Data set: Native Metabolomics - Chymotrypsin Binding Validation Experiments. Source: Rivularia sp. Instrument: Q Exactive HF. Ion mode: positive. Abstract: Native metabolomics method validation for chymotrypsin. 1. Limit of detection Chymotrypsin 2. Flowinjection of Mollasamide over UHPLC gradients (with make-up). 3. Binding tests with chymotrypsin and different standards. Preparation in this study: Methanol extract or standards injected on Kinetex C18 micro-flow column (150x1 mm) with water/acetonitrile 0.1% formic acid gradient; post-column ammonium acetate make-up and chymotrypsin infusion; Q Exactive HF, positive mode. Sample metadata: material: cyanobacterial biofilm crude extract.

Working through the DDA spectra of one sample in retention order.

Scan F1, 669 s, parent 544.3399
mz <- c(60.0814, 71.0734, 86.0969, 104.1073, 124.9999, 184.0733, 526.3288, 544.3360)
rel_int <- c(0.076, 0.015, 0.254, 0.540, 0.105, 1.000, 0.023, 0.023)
label <- c("C3H10N+", NA, "C5H12N+", "C5H14NO+", "C2H6O4P+", "C5H15NO4P+", NA, "C28H51NO7P+ (precursor)")
[M+H]+ of LPC 20:4, C28H50NO7P (rule-based lipid annotation).

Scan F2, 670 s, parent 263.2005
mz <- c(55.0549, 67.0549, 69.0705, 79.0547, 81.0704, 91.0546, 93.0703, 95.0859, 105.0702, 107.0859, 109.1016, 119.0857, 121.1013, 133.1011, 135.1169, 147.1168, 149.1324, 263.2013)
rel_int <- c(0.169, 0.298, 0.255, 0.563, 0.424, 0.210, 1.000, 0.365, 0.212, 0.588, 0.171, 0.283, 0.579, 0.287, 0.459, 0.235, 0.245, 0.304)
label <- c("C4H7+", "C5H7+ (loss of C12H20O2)", "C5H9+ (loss of C12H18O2)", "C6H7+ (loss of C11H20O2)", "C6H9+ (loss of C11H18O2)", "C7H7+ (loss of C10H20O2)", "C7H9+ (loss of C10H18O2)", "C7H11+ (loss of C10H16O2)", "C8H9+ (loss of C9H18O2)", "C8H11+ (loss of C9H16O2)", "C8H13+ (loss of C9H14O2)", "C9H11+ (loss of C8H16O2)", "C9H13+ (loss of C8H14O2)", "C10H13+ (loss of C7H14O2)", "C10H15+ (loss of C7H12O2)", "C11H15+ (loss of C6H12O2)", "C11H17+ (loss of C6H10O2)", "C17H27O2+ (precursor)")
The ion is C17H27O2+. (p = 1.00)

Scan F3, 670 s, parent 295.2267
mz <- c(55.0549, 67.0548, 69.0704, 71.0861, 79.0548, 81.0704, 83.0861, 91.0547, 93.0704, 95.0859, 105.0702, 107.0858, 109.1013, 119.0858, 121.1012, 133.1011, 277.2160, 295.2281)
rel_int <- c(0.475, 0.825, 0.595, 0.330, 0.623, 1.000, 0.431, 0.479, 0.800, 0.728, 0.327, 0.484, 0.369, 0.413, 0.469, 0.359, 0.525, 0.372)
label <- c("C4H7+", "C5H7+", "C5H9+", "C5H11+", "C6H7+", "C6H9+", "C6H11+", "C7H7+", "C7H9+", "C7H11+", "C8H9+ (loss of C10H22O3)", "C8H11+ (loss of C10H20O3)", "C8H13+ (loss of C10H18O3)", "C9H11+ (loss of C9H20O3)", "C9H13+ (loss of C9H18O3)", "C10H13+ (loss of C8H18O3)", "C18H29O2+ (loss of H2O)", "C18H31O3+ (precursor)")
The ion is C18H31O3+. (p = 1.00)

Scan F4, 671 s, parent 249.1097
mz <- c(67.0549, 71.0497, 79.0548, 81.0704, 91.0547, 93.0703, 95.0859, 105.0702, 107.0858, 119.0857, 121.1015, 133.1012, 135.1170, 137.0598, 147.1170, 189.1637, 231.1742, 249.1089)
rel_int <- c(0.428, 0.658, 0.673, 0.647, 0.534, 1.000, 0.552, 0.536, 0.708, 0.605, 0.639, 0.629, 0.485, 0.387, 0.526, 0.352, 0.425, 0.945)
label <- c("C5H7+ (loss of C7H11NaO4)", "C4H7O+ (loss of C8H11NaO3)", "C6H7+ (loss of C6H11NaO4)", "C6H9+ (loss of C6H9NaO4)", "C7H7+ (loss of C5H11NaO4)", "C7H9+ (loss of C5H9NaO4)", "C7H11+ (loss of C5H7NaO4)", "C8H9+ (loss of C4H9NaO4)", "C8H11+ (loss of C4H7NaO4)", "C9H11+ (loss of C3H7NaO4)", "C9H13+ (loss of C3H5NaO4)", "C10H13+ (loss of C2H5NaO4)", "C10H15+ (loss of C2H3NaO4)", "C8H9O2+ (loss of C4H9NaO2)", "C11H15+ (loss of CH3NaO4)", NA, NA, "C12H18NaO4+ (precursor)")
Ion C12H18NaO4+, likely [M+Na]+ of C12H18O4; structure open. (p = 0.90)

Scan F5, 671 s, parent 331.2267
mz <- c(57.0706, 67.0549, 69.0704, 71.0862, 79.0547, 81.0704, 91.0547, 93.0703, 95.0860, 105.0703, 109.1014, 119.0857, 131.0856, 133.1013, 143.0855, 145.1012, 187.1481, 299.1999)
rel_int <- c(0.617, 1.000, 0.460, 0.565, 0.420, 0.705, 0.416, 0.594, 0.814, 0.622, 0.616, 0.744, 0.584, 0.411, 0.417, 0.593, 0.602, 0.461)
label <- c("C4H9+", "C5H7+", "C5H9+", "C5H11+", "C6H7+", "C6H9+", "C7H7+", "C7H9+", "C7H11+", "C8H9+", "C8H13+", "C9H11+", "C10H11+", "C10H13+ (loss of C11H18O3)", "C11H11+ (loss of C10H20O3)", "C11H13+ (loss of C10H18O3)", "C14H19+ (loss of C7H12O3)", NA)
The ion is C21H31O3+. (p = 0.99)

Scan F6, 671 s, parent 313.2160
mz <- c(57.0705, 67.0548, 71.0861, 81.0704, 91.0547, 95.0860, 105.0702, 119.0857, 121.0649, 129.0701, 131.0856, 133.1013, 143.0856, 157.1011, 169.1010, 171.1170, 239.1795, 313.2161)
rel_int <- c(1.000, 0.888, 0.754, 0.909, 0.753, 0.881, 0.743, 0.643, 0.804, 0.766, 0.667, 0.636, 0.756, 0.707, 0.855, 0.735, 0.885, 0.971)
label <- c("C4H9+", "C5H7+", "C5H11+", "C6H9+", "C7H7+", "C7H11+", "C8H9+", "C9H11+ (loss of C12H18O2)", "C8H9O+ (loss of C13H20O)", "C10H9+ (loss of C11H20O2)", "C10H11+ (loss of C11H18O2)", "C10H13+ (loss of C11H16O2)", "C11H11+ (loss of C10H18O2)", "C12H13+ (loss of C9H16O2)", "C13H13+ (loss of C8H16O2)", "C13H15+ (loss of C8H14O2)", "C18H23+ (loss of C3H6O2)", "C21H29O2+ (precursor)")
The ion is C21H29O2+. (p = 0.99)

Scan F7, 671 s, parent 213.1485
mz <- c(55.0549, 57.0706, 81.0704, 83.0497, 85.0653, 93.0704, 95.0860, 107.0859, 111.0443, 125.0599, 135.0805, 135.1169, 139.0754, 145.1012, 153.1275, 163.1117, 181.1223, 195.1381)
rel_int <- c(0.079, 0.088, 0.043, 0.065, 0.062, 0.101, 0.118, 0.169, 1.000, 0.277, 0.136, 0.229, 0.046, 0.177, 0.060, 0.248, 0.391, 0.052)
label <- c("C4H7+ (loss of C8H14O3)", "C4H9+ (loss of C8H12O3)", "C6H9+ (loss of C6H12O3)", "C5H7O+ (loss of C7H14O2)", "C5H9O+ (loss of C7H12O2)", "C7H9+ (loss of C5H12O3)", "C7H11+ (loss of C5H10O3)", "C8H11+ (loss of C4H10O3)", "C6H7O2+ (loss of C6H14O)", "C7H9O2+ (loss of C5H12O)", "C9H11O+ (loss of C3H10O2)", "C10H15+ (loss of C2H6O3)", "C8H11O2+ (loss of C4H10O)", "C11H13+ (loss of CH8O3)", "C10H17O+ (loss of C2H4O2)", "C11H15O+ (loss of CH6O2)", "C11H17O2+ (loss of CH4O)", "C12H19O2+ (loss of H2O)")
The ion is C12H21O3+. (p = 1.00)

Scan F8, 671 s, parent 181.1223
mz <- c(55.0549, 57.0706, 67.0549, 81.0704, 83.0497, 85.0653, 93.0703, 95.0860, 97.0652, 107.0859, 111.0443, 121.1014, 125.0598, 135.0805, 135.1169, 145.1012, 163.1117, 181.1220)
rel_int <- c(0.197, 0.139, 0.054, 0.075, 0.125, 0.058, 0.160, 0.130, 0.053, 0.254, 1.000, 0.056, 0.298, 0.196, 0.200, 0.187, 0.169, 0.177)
label <- c("C4H7+ (loss of C7H10O2)", "C4H9+ (loss of C7H8O2)", "C5H7+ (loss of C6H10O2)", "C6H9+ (loss of C5H8O2)", "C5H7O+ (loss of C6H10O)", "C5H9O+ (loss of C6H8O)", "C7H9+ (loss of C4H8O2)", "C7H11+ (loss of C4H6O2)", "C6H9O+ (loss of C5H8O)", "C8H11+ (loss of C3H6O2)", "C6H7O2+ (loss of C5H10)", "C9H13+ (loss of C2H4O2)", "C7H9O2+ (loss of C4H8)", "C9H11O+ (loss of C2H6O)", "C10H15+ (loss of CH2O2)", "C11H13+ (loss of 2 H2O)", "C11H15O+ (loss of H2O)", "C11H17O2+ (precursor)")
The ion is C11H17O2+. (p = 1.00) Co-elutes with F7, which gives this ion as a fragment: possibly formed in the source.

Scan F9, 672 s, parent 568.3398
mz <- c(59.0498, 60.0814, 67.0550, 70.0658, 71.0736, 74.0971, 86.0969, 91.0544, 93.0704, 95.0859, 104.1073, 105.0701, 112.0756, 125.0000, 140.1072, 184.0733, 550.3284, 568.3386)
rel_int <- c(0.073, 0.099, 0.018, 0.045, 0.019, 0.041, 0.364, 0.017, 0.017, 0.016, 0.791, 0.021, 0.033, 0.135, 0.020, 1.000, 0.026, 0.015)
label <- c("C3H7O+", "C3H10N+", NA, "C4H8N+", NA, "C4H12N+", "C5H12N+", NA, NA, NA, "C5H14NO+", NA, NA, "C2H6O4P+", NA, "C5H15NO4P+", NA, "C30H51NO7P+ (precursor)")
Fragments are those of a lysophosphatidylcholine. Mass fits LPC 22:6, C30H50NO7P, as [M+H]+.

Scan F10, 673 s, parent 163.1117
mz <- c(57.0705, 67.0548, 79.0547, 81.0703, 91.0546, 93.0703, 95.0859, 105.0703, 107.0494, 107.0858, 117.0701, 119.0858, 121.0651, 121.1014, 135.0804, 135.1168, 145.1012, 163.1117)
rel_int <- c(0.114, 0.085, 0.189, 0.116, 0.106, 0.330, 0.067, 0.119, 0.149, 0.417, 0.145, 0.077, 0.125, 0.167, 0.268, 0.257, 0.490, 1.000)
label <- c("C4H9+ (loss of C7H6O)", "C5H7+ (loss of C6H8O)", "C6H7+ (loss of C5H8O)", "C6H9+ (loss of C5H6O)", "C7H7+ (loss of C4H8O)", "C7H9+ (loss of C4H6O)", "C7H11+ (loss of C4H4O)", "C8H9+ (loss of C3H6O)", "C7H7O+ (loss of C4H8)", "C8H11+ (loss of C3H4O)", "C9H9+ (loss of C2H6O)", "C9H11+ (loss of C2H4O)", "C8H9O+ (loss of C3H6)", "C9H13+ (loss of C2H2O)", "C9H11O+ (loss of C2H4)", "C10H15+ (loss of CO)", "C11H13+ (loss of H2O)", "C11H15O+ (precursor)")
The ion is C11H15O+. (p = 1.00)

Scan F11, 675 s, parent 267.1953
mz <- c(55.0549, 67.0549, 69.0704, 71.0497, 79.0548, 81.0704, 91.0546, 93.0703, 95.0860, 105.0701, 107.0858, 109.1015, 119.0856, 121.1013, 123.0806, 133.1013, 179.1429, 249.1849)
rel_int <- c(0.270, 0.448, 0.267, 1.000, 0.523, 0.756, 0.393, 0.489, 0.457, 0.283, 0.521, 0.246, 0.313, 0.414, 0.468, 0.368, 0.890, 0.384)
label <- c("C4H7+", "C5H7+", "C5H9+ (loss of C11H18O3)", "C4H7O+ (loss of C12H20O2)", "C6H7+ (loss of C10H20O3)", "C6H9+ (loss of C10H18O3)", "C7H7+ (loss of C9H20O3)", "C7H9+ (loss of C9H18O3)", "C7H11+ (loss of C9H16O3)", "C8H9+ (loss of C8H18O3)", "C8H11+ (loss of C8H16O3)", "C8H13+ (loss of C8H14O3)", "C9H11+ (loss of C7H16O3)", "C9H13+ (loss of C7H14O3)", "C8H11O+ (loss of C8H16O2)", "C10H13+ (loss of C6H14O3)", "C12H19O+ (loss of C4H8O2)", "C16H25O2+ (loss of H2O)")
The ion is C16H27O3+. (p = 1.00)

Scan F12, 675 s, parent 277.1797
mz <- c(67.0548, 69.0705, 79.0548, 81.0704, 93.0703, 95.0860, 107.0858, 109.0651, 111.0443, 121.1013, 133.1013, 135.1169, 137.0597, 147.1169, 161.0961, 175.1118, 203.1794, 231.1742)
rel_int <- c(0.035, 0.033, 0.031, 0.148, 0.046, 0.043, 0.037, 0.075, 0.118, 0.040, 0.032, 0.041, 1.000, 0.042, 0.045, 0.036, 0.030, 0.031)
label <- c(NA, NA, NA, "C6H9+ (loss of C11H16O3)", "C7H9+ (loss of C10H16O3)", "C7H11+ (loss of C10H14O3)", NA, "C7H9O+ (loss of C10H16O2)", "C6H7O2+ (loss of C11H18O)", NA, NA, "C10H15+ (loss of C7H10O3)", "C8H9O2+ (loss of C9H16O)", "C11H15+ (loss of C6H10O3)", "C11H13O+ (loss of C6H12O2)", NA, NA, NA)
The ion is C17H25O3+. (p = 1.00)
